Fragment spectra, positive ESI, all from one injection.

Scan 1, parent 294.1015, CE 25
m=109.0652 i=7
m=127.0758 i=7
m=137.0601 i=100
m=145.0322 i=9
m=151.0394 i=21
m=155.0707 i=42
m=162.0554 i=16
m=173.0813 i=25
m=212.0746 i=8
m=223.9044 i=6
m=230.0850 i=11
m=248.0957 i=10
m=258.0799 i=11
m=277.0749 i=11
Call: C11H20NO6S+; most likely C11H19NO6S as [M+H]+. No structure assigned. Class: Carboxylic acids and derivatives. (p = 0.95).
Ranked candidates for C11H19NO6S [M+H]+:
- NC(CSC(CCCCC(=O)O)CC(=O)O)C(=O)O (in silico) (0.13)
- something else (0.87)
Peaks:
- 277.0749 C11H17O6S+ (NH3 lost)
- 258.0799 C11H16NO4S+ (2 H2O lost)
- 248.0957 C10H18NO4S+ (CH2O2 lost)
- 230.0850 C10H16NO3S+ (CH2O2 + H2O lost)
- 212.0746 C10H14NO2S+ (CH6O4 lost)
- 173.0813 C8H13O4+
- 162.0554 C9H8NO2+
- 155.0707 C8H11O3+
- 151.0394 C8H7O3+
- 145.0322 C6H9O2S+
- 137.0601 C8H9O2+
- 127.0758 C7H11O2+
- 109.0652 C7H9O+

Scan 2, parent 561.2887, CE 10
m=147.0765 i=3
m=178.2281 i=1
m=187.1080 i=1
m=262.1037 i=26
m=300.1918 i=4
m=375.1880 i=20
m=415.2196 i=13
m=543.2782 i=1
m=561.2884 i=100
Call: C23H41N6O10+; most likely C23H40N6O10 as [M+H]+. No structure assigned. (p = 1.00).
Peaks:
- 561.2884 precursor
- 415.2196 C18H31N4O7+
- 375.1880 C15H27N4O7+
- 300.1918 C14H26N3O4+
- 262.1037 C9H16N3O6+
- 187.1080 C8H15N2O3+
- 147.0765 C5H11N2O3+

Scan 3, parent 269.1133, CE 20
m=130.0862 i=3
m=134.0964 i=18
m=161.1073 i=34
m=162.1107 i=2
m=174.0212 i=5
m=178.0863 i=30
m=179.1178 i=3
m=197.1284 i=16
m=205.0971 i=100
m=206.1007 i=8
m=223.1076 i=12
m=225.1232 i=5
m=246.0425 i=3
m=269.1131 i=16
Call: C12H17N2O5+; most likely C12H16N2O5 as [M+H]+. No structure assigned. (p = 0.97).
Ranked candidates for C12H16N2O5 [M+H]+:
- NC(CCCCn1c(C=O)ccc1C(=O)O)C(=O)O (in silico) (0.18)
- something else (0.82)
Peaks:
- 269.1131 precursor
- 225.1232 C11H17N2O3+ (CO2 lost)
- 223.1076 C11H15N2O3+ (CH2O2 lost)
- 205.0971 C11H13N2O2+ (CH2O2 + H2O lost)
- 197.1284 C10H17N2O2+ (C2O3 lost)
- 178.0863 C10H12NO2+ (C2H5NO3 lost)
- 161.1073 C10H13N2+
- 134.0964 C9H12N+

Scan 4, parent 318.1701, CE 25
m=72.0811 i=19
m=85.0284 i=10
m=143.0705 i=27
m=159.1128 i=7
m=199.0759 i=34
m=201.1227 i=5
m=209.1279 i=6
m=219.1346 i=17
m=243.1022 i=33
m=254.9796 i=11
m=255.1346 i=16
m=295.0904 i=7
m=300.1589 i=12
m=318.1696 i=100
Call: Ion formula C18H24NO4+; adduct and structure open. (p = 0.98).
Peaks:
- 318.1696 precursor
- 243.1022 C15H15O3+ (C3H9NO lost)
- 199.0759 C13H11O2+
- 143.0705 C7H11O3+
- 85.0284 C4H5O2+
- 72.0811 C4H10N+

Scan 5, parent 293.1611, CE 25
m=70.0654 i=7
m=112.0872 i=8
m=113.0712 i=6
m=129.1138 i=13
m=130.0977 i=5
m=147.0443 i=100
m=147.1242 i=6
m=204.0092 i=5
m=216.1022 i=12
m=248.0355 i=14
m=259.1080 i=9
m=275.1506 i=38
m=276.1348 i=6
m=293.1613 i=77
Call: Ion formula C14H21N4O3+; adduct and structure open. (p = 1.00).
Peaks:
- 293.1613 precursor
- 276.1348 C14H18N3O3+ (NH3 lost)
- 275.1506 C14H19N4O2+ (H2O lost)
- 216.1022 C13H14NO2+ (CH7N3O lost)
- 147.1242 C5H15N4O+
- 147.0443 C9H7O2+
- 130.0977 C5H12N3O+
- 129.1138 C5H13N4+
- 113.0712 C5H9N2O+
- 112.0872 C5H10N3+
- 70.0654 C4H8N+

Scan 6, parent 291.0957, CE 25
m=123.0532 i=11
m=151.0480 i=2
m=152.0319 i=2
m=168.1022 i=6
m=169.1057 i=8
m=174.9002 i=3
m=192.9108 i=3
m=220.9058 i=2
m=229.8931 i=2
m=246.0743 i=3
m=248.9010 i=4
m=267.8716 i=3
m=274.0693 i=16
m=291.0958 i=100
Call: C12H16N2NaO5+; most likely C12H16N2O5 as [M+Na]+. No structure assigned. (p = 0.96).
Peaks:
- 291.0958 precursor
- 274.0693 C12H13NNaO5+ (NH3 lost)
- 246.0743 C11H13NNaO4+ (CH3NO lost)
- 168.1022 C9H14NO2+
- 152.0319 C5H7NNaO3+
- 151.0480 C5H8N2NaO2+
- 123.0532 C4H8N2NaO+

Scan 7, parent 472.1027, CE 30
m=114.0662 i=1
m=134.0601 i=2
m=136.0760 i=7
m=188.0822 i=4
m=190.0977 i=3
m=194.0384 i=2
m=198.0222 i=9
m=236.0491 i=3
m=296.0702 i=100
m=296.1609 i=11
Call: C18H22N3O10S+; most likely C18H21N3O10S as [M+H]+. No structure assigned. (p = 0.91).
Ranked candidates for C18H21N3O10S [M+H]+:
- CC(=O)Nc1ccc(S(=O)(=O)N(c2cc(C)on2)C2OC(C(=O)O)C(O)C(O)C2O)cc1 (in silico) (0.18)
- CC(=O)Nc1ccc(S(=O)(=O)Nc2cc(CC3OC(C(=O)O)C(O)C(O)C3O)on2)cc1 (in silico) (0.03)
- something else (0.79)
Peaks:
- 296.0702 C12H14N3O4S+
- 198.0222 C8H8NO3S+
- 188.0822 C10H10N3O+
- 136.0760 C8H10NO+

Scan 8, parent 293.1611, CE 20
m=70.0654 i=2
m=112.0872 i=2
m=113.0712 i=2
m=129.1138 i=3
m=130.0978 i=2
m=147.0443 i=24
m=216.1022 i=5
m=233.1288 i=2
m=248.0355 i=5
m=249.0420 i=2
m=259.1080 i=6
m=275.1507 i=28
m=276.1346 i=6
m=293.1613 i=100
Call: Ion formula C14H21N4O3+; adduct and structure open. (p = 1.00).
Peaks:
- 293.1613 precursor
- 276.1346 C14H18N3O3+ (NH3 lost)
- 275.1507 C14H19N4O2+ (H2O lost)
- 233.1288 C13H17N2O2+ (CH4N2O lost)
- 216.1022 C13H14NO2+ (CH7N3O lost)
- 147.0443 C9H7O2+
- 130.0978 C5H12N3O+
- 129.1138 C5H13N4+
- 113.0712 C5H9N2O+
- 112.0872 C5H10N3+
- 70.0654 C4H8N+

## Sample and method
Study organism: Homo sapiens
Data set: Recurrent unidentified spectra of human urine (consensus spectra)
